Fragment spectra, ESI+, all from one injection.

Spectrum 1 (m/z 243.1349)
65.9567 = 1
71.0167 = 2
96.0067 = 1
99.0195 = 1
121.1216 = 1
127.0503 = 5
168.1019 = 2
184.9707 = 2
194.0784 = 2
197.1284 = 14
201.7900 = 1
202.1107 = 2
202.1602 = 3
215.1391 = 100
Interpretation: Ion C11H19N2O4+, likely [M+H]+ of C11H18N2O4; structure open. RT = 2.1 min.
Peak formulas, by exact mass: m/z 127.0503 C5H7N2O2+ | m/z 197.1284 C10H17N2O2+ | m/z 215.1391 C10H19N2O3+
Ranked candidates for C11H18N2O4 [M+H]+: 26% CC(C)CC1NC(=O)C(CCC(=O)O)NC1=O | 74% something else

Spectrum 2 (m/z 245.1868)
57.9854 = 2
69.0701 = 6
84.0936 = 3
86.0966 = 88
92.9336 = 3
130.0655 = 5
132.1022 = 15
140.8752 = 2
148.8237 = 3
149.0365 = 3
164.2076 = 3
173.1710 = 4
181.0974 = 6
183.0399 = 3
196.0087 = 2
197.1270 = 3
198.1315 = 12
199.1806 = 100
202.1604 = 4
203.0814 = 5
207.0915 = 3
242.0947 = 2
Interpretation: Ion C12H25N2O3+, likely [M+H]+ of C12H24N2O3; structure open. Class: Carboxylic acids and derivatives. RT = 4.7 min.
Peak formulas, by exact mass: m/z 69.0701 C5H9+ | m/z 86.0966 C5H12N+ | m/z 130.0655 C9H8N+ | m/z 132.1022 C6H14NO2+ | m/z 199.1806 C11H23N2O+
Ranked candidates for C12H24N2O3 [M+H]+: 7% H-Leu-Ile-OH, CCC(C)C(NC(=O)C(N)CC(C)C)C(=O)O | 7% Isoleucylisoleucine, CCC(C)C(N)C(=O)NC(C(=O)O)C(C)CC | 5% Leucylleucine, CC(C)CC(N)C(=O)NC(CC(C)C)C(=O)O | 4% H-Ile-Leu-OH, CCC(C)C(N)C(=O)NC(CC(C)C)C(=O)O | 77% something else

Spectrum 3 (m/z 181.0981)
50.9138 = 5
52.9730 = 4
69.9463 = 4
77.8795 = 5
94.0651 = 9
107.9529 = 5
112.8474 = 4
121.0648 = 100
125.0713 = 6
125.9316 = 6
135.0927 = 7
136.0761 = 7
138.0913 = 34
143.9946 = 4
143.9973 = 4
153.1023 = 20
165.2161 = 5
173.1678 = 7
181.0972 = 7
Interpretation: The ion is C9H13N2O2+. RT = 5.0 min.
Peak formulas, by exact mass: m/z 94.0651 C6H8N+ | m/z 121.0648 C8H9O+ | m/z 125.0713 C6H9N2O+ | m/z 135.0927 C8H11N2+ | m/z 136.0761 C8H10NO+ | m/z 138.0913 C8H12NO+ | m/z 153.1023 C8H13N2O+ | m/z 181.0972 C9H13N2O2+ precursor

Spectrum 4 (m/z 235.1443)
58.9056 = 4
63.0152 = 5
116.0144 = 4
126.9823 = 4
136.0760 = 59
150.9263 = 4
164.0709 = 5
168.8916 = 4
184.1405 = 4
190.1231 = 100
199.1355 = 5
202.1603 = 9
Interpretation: Ion C13H19N2O2+, likely [M+H]+ of C13H18N2O2; structure open. RT = 5.5 min.
Peak formulas, by exact mass: m/z 136.0760 C8H10NO+ | m/z 164.0709 C9H10NO2+ | m/z 190.1231 C12H16NO+
Ranked candidates for C13H18N2O2 [M+H]+: 12% 2-(4-methoxyphenyl)-2-pyrrolidin-1-ylacetamide, COc1ccc(C(C(N)=O)N2CCCC2)cc1 | 88% something else

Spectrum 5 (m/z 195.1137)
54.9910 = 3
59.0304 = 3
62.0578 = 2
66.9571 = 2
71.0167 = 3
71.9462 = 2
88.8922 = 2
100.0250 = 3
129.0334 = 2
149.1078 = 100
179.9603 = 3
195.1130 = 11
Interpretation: Ion C10H15N2O2+, likely [M+H]+ of C10H14N2O2; structure open. RT = 6.0 min.
Peak formulas, by exact mass: m/z 149.1078 C9H13N2+ | m/z 195.1130 C10H15N2O2+ precursor
Ranked candidates for C10H14N2O2 [M+H]+: 13% 3-ethyl-4-(1H-imidazol-5-ylmethyl)oxolan-2-one, CCC1C(=O)OCC1Cc1cnc[nH]1 | 4% CC1CCCn2c(CC(=O)O)cnc21 | 83% something else

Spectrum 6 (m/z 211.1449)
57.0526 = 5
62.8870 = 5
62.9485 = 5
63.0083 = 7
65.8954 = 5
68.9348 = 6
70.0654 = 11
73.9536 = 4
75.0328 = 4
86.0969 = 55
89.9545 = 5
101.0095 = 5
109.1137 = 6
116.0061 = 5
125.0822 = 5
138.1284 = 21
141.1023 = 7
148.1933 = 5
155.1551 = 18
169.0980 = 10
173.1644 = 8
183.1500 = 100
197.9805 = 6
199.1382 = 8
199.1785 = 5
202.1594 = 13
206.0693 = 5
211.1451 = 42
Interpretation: The ion is C11H19N2O2+. RT = 7.1 min.
Peak formulas, by exact mass: m/z 70.0654 C4H8N+ | m/z 86.0969 C5H12N+ | m/z 138.1284 C9H16N+ | m/z 141.1023 C7H13N2O+ | m/z 155.1551 C9H19N2+ | m/z 169.0980 C8H13N2O2+ | m/z 183.1500 C10H19N2O+ | m/z 211.1451 C11H19N2O2+ precursor
Ranked candidates for C11H18N2O2 [M+H]+: 21% Cyclo(proline-leucine), CC(C)CC1NC(=O)C2CCCN2C1=O | 79% something else

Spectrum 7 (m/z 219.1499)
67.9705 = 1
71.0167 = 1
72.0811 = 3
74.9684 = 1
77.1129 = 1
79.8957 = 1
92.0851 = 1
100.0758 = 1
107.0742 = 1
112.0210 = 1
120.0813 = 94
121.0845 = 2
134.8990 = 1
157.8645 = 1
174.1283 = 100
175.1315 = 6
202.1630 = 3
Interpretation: The ion is C13H19N2O+. Class: Carboxylic acids and derivatives. RT = 9.2 min.
Peak formulas, by exact mass: m/z 120.0813 C8H10N+ | m/z 174.1283 C12H16N+
Ranked candidates: 14% 3-benzyl-6,6-dimethylpiperazin-2-one, CC1(C)CNC(Cc2ccccc2)C(=O)N1 as [M+H]+ | 4% 2-[(2-hydroxy-2-phenylethyl)amino]-3-methylbutanamide, CC(C)C(NCC(O)c1ccccc1)C(N)=O as [M+H-H2O]+ | 82% something else

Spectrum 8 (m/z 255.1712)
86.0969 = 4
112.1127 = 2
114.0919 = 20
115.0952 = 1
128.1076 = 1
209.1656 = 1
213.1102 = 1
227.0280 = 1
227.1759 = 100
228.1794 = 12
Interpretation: Ion C13H23N2O3+, likely [M+H]+ of C13H22N2O3; structure open. RT = 11.3 min.
Peak formulas, by exact mass: m/z 114.0919 C6H12NO+ | m/z 227.1759 C12H23N2O2+

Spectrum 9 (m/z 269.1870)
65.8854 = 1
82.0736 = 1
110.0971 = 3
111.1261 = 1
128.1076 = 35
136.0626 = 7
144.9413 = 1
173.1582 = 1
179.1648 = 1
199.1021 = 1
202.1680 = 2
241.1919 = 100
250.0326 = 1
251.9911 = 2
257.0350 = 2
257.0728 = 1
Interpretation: The ion is C14H25N2O3+. RT = 12.5 min.
Peak formulas, by exact mass: m/z 128.1076 C7H14NO+ | m/z 241.1919 C13H25N2O2+

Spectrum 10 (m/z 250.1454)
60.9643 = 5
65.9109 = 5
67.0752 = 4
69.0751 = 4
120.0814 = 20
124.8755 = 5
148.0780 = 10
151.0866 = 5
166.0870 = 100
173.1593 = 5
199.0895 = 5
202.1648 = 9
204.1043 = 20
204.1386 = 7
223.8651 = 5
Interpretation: The ion is C14H20NO3+. Class: Carboxylic acids and derivatives. RT = 12.7 min.
Peak formulas, by exact mass: m/z 120.0814 C8H10N+ | m/z 166.0870 C9H12NO2+ | m/z 204.1386 C13H18NO+

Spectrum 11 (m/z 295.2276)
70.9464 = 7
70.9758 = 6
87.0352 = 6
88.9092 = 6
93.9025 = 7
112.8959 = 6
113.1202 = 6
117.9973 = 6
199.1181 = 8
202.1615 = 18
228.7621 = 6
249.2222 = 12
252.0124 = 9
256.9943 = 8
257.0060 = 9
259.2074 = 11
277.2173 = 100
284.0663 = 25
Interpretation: Ion C18H31O3+, likely [M+H]+ of C18H30O3; structure open. RT = 14.0 min.
Peak formulas, by exact mass: m/z 249.2222 C17H29O+ | m/z 277.2173 C18H29O2+

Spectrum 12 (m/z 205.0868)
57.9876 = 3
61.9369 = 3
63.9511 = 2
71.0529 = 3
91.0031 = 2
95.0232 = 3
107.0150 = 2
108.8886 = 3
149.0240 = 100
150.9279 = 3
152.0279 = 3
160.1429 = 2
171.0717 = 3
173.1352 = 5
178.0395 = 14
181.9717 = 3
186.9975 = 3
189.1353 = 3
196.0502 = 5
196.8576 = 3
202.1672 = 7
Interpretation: The ion is C12H13O3+. RT = 24.4 min.
Peak formulas, by exact mass: m/z 149.0240 C8H5O3+

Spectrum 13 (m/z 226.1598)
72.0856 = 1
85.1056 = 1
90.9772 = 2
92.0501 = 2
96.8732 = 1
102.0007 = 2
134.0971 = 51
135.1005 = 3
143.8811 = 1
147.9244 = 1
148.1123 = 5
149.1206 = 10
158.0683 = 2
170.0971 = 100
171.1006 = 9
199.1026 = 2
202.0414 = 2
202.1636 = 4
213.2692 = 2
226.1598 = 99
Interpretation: The ion is C16H20N+. RT = 25.8 min.
Peak formulas, by exact mass: m/z 134.0971 C9H12N+ | m/z 148.1123 C10H14N+ | m/z 170.0971 C12H12N+ | m/z 226.1598 C16H20N+ precursor

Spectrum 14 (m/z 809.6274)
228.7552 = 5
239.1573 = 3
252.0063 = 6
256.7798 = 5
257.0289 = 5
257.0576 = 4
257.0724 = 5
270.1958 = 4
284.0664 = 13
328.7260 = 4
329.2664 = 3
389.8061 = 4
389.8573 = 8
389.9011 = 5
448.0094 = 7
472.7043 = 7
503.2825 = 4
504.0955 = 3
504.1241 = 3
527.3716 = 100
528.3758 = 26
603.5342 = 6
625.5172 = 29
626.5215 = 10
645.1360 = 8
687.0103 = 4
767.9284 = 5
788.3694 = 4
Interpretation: Not annotated. RT = 33.9 min

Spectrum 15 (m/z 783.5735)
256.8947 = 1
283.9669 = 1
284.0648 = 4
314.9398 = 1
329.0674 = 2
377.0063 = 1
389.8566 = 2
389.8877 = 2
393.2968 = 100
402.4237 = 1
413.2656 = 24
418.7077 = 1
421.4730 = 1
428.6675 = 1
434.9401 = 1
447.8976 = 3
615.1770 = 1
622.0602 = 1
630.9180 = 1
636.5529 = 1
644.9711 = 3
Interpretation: Not annotated. RT = 34.5 min

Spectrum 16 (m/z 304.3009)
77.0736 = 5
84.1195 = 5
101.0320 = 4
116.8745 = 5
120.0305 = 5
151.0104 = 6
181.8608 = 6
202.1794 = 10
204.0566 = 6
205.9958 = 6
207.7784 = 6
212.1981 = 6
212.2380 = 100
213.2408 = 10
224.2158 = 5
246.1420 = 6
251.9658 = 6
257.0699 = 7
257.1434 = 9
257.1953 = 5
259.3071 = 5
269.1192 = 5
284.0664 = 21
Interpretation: The ion is C21H38N+. RT = 37.8 min.
Peak formulas, by exact mass: m/z 212.2380 C14H30N+

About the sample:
Source: Pseudonocardia
This injection: strain: KRD184
Title: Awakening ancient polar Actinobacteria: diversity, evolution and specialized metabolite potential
